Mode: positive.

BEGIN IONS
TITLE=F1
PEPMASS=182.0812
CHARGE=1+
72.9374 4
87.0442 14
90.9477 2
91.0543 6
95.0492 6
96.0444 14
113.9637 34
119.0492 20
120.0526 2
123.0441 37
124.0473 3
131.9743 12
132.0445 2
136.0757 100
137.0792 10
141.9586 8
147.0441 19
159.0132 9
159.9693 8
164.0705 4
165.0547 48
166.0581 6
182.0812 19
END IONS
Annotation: Formula C9H11NO3, ion [M+H]+. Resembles Tyrosine (OC(=O)C(N)Cc1ccc(O)cc1) but not peak for peak; possibly an isomer. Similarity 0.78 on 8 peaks. Retention time: 0.4 min.
Annotated peaks: 91.0543: C7H7+ loss of C2H5NO3 | 95.0492: C6H7O+ loss of C3H5NO2 | 119.0492: C8H7O+ loss of CH5NO2 | 123.0441: C7H7O2+ loss of C2H5NO | 136.0757: C8H10NO+ loss of CH2O2 | 147.0441: C9H7O2+ loss of H2O + NH3 | 165.0547: C9H9O3+ loss of NH3 | 182.0812: C9H12NO3+ (precursor)

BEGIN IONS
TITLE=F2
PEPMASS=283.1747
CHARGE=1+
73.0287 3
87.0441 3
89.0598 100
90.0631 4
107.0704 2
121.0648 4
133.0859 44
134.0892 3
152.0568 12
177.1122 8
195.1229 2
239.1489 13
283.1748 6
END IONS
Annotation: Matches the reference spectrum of Hexaethylene glycol. Formula C12H26O7, ion [M+H]+, structure OCCOCCOCCOCCOCCOCCO. Belongs to Organic oxygen compounds / Organooxygen compounds. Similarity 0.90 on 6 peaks. Retention time: 0.4 min.
Annotated peaks: 87.0441: C4H7O2+ loss of C8H20O5 | 89.0598: C4H9O2+ (piece *CCOCCO) | 177.1122: C8H17O4+ (piece *CCOCCOCCOCCO) | 195.1229: C8H19O5+ (piece *OCCOCCOCCOCCO) | 239.1489: C10H23O6+ loss of C2H4O | 283.1748: C12H27O7+ (precursor)

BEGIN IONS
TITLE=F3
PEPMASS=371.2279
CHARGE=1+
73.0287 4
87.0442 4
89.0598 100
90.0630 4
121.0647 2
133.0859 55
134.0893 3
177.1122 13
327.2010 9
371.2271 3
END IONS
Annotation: C16H34O9, seen as [M+H]+; assigned to Octaethylene glycol, OCCOCCOCCOCCOCCOCCOCCOCCO. Class: Organooxygen compounds. Confidence 0.92. Retention time: 0.4 min.
Annotated peaks: 89.0598: C4H9O2+ (piece *CCOCCO) | 177.1122: C8H17O4+ (piece *CCOCCOCCOCCO) | 327.2010: C14H31O8+ loss of C2H4O | 371.2271: C16H35O9+ (precursor)
Structure candidates for C16H34O9 [M+H]+, most likely first: Octaethylene glycol, OCCOCCOCCOCCOCCOCCOCCOCCO, p=0.92 | other, p=0.08

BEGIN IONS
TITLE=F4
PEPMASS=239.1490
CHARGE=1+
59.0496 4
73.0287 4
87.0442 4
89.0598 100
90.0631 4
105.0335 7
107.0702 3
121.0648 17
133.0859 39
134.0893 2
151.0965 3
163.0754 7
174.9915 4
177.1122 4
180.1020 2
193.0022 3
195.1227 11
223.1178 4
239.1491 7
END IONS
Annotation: Composition C10H23O6+; not identified further. Class: Organooxygen compounds. Possibly formed in the source. Confidence 1.00. Retention time: 0.4 min.
Annotated peaks: 59.0496: C3H7O+ loss of C7H16O5 | 73.0287: C3H5O2+ loss of C7H18O4 | 89.0598: C4H9O2+ loss of C6H14O4 | 105.0335: C7H5O+ loss of C3H18O5 | 121.0648: C8H9O+ loss of C2H14O5 | 177.1122: C8H17O4+ loss of C2H6O2 | 195.1227: C8H19O5+ loss of C2H4O | 239.1491: C10H23O6+ (precursor)

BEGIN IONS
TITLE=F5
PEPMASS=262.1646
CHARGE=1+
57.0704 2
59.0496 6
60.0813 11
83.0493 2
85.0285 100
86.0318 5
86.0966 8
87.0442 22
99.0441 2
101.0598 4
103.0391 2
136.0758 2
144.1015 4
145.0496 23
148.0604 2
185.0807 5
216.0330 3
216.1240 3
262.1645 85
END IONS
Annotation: Fragments are those of a acylcarnitine. Mass fits CAR 5:0;O, C12H23NO5, as [M+H]+. Retention time: 0.4 min.
Annotated peaks: 59.0496: C3H7O+ | 60.0813: C3H10N+ | 85.0285: C4H5O2+ loss of C8H19NO3 | 86.0966: C5H12N+ loss of C7H12O5 | 87.0442: C4H7O2+ loss of C8H17NO3 | 145.0496: C6H9O4+ loss of C6H15NO | 185.0807: C9H13O4+ loss of C3H11NO | 262.1645: C12H24NO5+ (precursor)

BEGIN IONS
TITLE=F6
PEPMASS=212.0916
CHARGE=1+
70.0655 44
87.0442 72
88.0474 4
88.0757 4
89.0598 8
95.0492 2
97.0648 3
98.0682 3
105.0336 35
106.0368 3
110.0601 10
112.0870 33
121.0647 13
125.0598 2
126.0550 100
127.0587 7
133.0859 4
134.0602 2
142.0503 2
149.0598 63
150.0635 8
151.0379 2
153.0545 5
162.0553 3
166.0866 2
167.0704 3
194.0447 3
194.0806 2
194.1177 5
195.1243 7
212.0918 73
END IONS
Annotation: Composition C10H14NO4+; not identified further. Class: Pyridines and derivatives. Confidence 0.99. Retention time: 0.4 min.
Annotated peaks: 70.0655: C4H8N+ loss of C6H6O4 | 87.0442: C4H7O2+ loss of C6H7NO2 | 89.0598: C4H9O2+ loss of C6H5NO2 | 105.0336: C7H5O+ loss of C3H9NO3 | 110.0601: C6H8NO+ loss of C4H6O3 | 121.0647: C8H9O+ loss of C2H5NO3 | 126.0550: C6H8NO2+ loss of C4H6O2 | 149.0598: C9H9O2+ loss of CH5NO2 | 153.0545: C8H9O3+ loss of C2H5NO | 212.0918: C10H14NO4+ (precursor)
Structure candidates for C10H13NO4 [M+H]+, most likely first: 4-(3-hydroxy-2-methyl-4-oxo-1-pyridinyl)butanoic acid, Cc1c(O)c(=O)ccn1CCCC(=O)O, p=0.27 | other, p=0.73

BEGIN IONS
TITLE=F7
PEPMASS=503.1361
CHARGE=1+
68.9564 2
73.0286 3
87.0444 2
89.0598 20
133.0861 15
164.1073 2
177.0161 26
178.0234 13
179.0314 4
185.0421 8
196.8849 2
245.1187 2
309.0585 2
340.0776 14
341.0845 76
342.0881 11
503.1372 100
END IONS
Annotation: Ion C19H28NaO14+, likely [M+Na]+ of C19H28O14; structure open. Confidence 0.97. Retention time: 0.5 min.
Annotated peaks: 89.0598: C4H9O2+ | 177.0161: C7H6NaO4+ | 178.0234: C7H7NaO4+• | 179.0314: C7H8NaO4+ | 185.0421: C6H10NaO5+ | 340.0776: C13H17NaO9+• | 341.0845: C13H18NaO9+ loss of C6H10O5 | 503.1372: C19H28NaO14+ (precursor)
Structure candidates for C19H28O14 [M+Na]+, most likely first: COc1cc(O)cc(OC2OC(CO)C(O)C(O)C2O)c1OC1OC(CO)C(O)C(O)C1O (in silico), p=0.11 | COc1c(OC2OC(CO)C(O)C(O)C2O)ccc(OC2OC(CO)C(O)C(O)C2O)c1O (in silico), p=0.04 | COc1cc(OC2OC(CO)C(O)C(O)C2O)cc(O)c1OC1OC(CO)C(O)C(O)C1O (in silico), p=0.04 | other, p=0.81

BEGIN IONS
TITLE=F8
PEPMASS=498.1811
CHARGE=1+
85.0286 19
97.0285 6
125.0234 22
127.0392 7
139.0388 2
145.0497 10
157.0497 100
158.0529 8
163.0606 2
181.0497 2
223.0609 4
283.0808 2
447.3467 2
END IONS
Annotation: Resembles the [M+NH4]+ spectrum of Orcinol gentiobioside (Cc1cc(O)cc(OC2OC(COC3OC(CO)C(O)C(O)C3O)C(O)C(O)C2O)c1, m/z 466.1919); the precursor differs by +O2. That gives C19H28O14 ([M+NH4]+). Treat the relationship as a lead only. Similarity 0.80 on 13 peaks. Retention time: 0.5 min.
Annotated peaks: 85.0286: C4H5O2+ | 97.0285: C5H5O2+ | 127.0392: C6H7O3+ | 139.0388: C7H7O3+ | 145.0497: C6H9O4+ | 157.0497: C7H9O4+ | 163.0606: C6H11O5+ | 181.0497: C9H9O4+ | 223.0609: C11H11O5+

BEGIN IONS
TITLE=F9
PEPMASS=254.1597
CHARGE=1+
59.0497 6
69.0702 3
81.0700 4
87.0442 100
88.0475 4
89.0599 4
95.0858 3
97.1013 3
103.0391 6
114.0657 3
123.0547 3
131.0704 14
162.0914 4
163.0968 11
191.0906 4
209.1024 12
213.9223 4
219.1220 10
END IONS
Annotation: Ion C10H24NO6+, likely [M+NH4]+ of C10H20O6; structure open. Confidence 0.95. Retention time: 0.6 min.
Annotated peaks: 59.0497: C3H7O+ loss of C7H17NO5 | 81.0700: C6H9+ loss of C4H15NO6 | 87.0442: C4H7O2+ loss of C6H17NO4 | 89.0599: C4H9O2+ loss of C6H15NO4 | 103.0391: C4H7O3+ loss of C6H17NO3 | 131.0704: C6H11O3+ loss of C4H13NO3 | 163.0968: C7H15O4+ loss of C3H9NO2 | 209.1024: C8H17O6+ loss of C2H7N | 219.1220: C10H19O5+ loss of H2O + NH3

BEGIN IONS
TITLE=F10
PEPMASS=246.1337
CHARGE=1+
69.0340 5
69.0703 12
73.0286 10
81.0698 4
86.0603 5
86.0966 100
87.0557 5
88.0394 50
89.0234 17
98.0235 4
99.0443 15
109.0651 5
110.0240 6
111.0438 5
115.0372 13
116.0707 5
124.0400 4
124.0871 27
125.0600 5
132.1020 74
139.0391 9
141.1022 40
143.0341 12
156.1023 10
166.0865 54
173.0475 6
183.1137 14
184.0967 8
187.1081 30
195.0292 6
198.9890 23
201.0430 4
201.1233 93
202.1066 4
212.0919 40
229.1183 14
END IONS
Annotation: Ion C11H20NO5+, likely [M+H]+ of C11H19NO5; structure open. Class: Carboxylic acids and derivatives. Confidence 0.95. Retention time: 0.6 min.
Annotated peaks: 69.0340: C4H5O+ loss of C7H15NO4 | 69.0703: C5H9+ loss of C6H11NO5 | 73.0286: C3H5O2+ loss of C8H15NO3 | 81.0698: C6H9+ loss of C5H11NO5 | 86.0603: C4H8NO+ loss of C7H12O4 | 86.0966: C5H12N+ loss of C6H8O5 | 88.0394: C3H6NO2+ loss of C8H14O3 | 89.0234: C3H5O3+ loss of C8H15NO2 | 98.0235: C4H4NO2+ loss of C7H16O3 | 99.0443: C5H7O2+ loss of C6H13NO3 | 109.0651: C7H9O+ loss of C4H11NO4 | 110.0240: C5H4NO2+ loss of C6H16O3 | 111.0438: C6H7O2+ loss of C5H13NO3 | 116.0707: C5H10NO2+ loss of C6H10O3 | 124.0400: C6H6NO2+ loss of C5H14O3 | 125.0600: C7H9O2+ loss of C4H11NO3 | 132.1020: C6H14NO2+ loss of C5H6O3 | 143.0341: C6H7O4+ loss of C5H13NO | 156.1023: C8H14NO2+ loss of C3H6O3 | 166.0865: C9H12NO2+ loss of C2H8O3 | 184.0967: C9H14NO3+ loss of C2H6O2 | 202.1066: C9H16NO4+ loss of C2H4O | 212.0919: C10H14NO4+ loss of CH6O

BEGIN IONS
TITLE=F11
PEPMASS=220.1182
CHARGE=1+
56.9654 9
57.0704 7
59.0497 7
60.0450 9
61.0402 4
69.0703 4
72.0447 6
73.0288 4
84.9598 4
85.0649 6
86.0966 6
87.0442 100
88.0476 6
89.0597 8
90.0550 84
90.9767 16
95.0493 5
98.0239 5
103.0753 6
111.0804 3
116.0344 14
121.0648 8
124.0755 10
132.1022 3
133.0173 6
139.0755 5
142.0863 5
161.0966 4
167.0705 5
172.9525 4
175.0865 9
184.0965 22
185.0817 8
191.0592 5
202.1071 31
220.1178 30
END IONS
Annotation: Ion C9H18NO5+, likely [M+H]+ of C9H17NO5; structure open. Confidence 0.97. Retention time: 0.6 min.
Annotated peaks: 57.0704: C4H9+ loss of C5H9NO5 | 59.0497: C3H7O+ loss of C6H11NO4 | 60.0450: C2H6NO+ loss of C7H12O4 | 69.0703: C5H9+ loss of C4H9NO5 | 72.0447: C3H6NO+ loss of C6H12O4 | 73.0288: C3H5O2+ loss of C6H13NO3 | 85.0649: C5H9O+ loss of C4H9NO4 | 86.0966: C5H12N+ loss of C4H6O5 | 87.0442: C4H7O2+ loss of C5H11NO3 | 89.0597: C4H9O2+ loss of C5H9NO3 | 90.0550: C3H8NO2+ loss of C6H10O3 | 95.0493: C6H7O+ loss of C3H11NO4 | 98.0239: C4H4NO2+ loss of C5H14O3 | 103.0753: C5H11O2+ loss of C4H7NO3 | 116.0344: C4H6NO3+ loss of C5H12O2 | 121.0648: C8H9O+ loss of CH9NO4 | 124.0755: C7H10NO+ loss of C2H8O4 | 139.0755: C8H11O2+ loss of CH7NO3 | 142.0863: C7H12NO2+ loss of C2H6O3 | 167.0705: C9H11O3+ loss of 2 H2O + NH3 | 184.0965: C9H14NO3+ loss of 2 H2O | 185.0817: C9H13O4+ loss of H2O + NH3 | 202.1071: C9H16NO4+ loss of H2O | 220.1178: C9H18NO5+ (precursor)
Structure candidates for C9H17NO5 [M+H]+, most likely first: pantothenic acid, CC(C)(CO)C(O)C(=O)NCCC(=O)O, p=0.48 | CC(C)(CO)C(O)C(=O)OCCC(N)=O, p=0.03 | other, p=0.49

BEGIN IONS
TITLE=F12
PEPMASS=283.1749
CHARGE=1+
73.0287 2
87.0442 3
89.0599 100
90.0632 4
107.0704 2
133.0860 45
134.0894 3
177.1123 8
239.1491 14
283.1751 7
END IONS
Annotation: Neutral formula C12H26O7 ([M+H]+); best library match Hexaethylene glycol, SMILES OCCOCCOCCOCCOCCOCCO. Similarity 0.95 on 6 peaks. Retention time: 0.9 min.
Annotated peaks: 87.0442: C4H7O2+ loss of C8H20O5 | 89.0599: C4H9O2+ (piece *CCOCCO) | 177.1123: C8H17O4+ (piece *CCOCCOCCOCCO) | 239.1491: C10H23O6+ loss of C2H4O | 283.1751: C12H27O7+ (precursor)

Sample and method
Organism or sample type: Homo sapiens
Mass spectrometer: Q Exactive
Method: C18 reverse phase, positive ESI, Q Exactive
Time: day 6
Extract: ethanol-water (9:1)
Material: feces
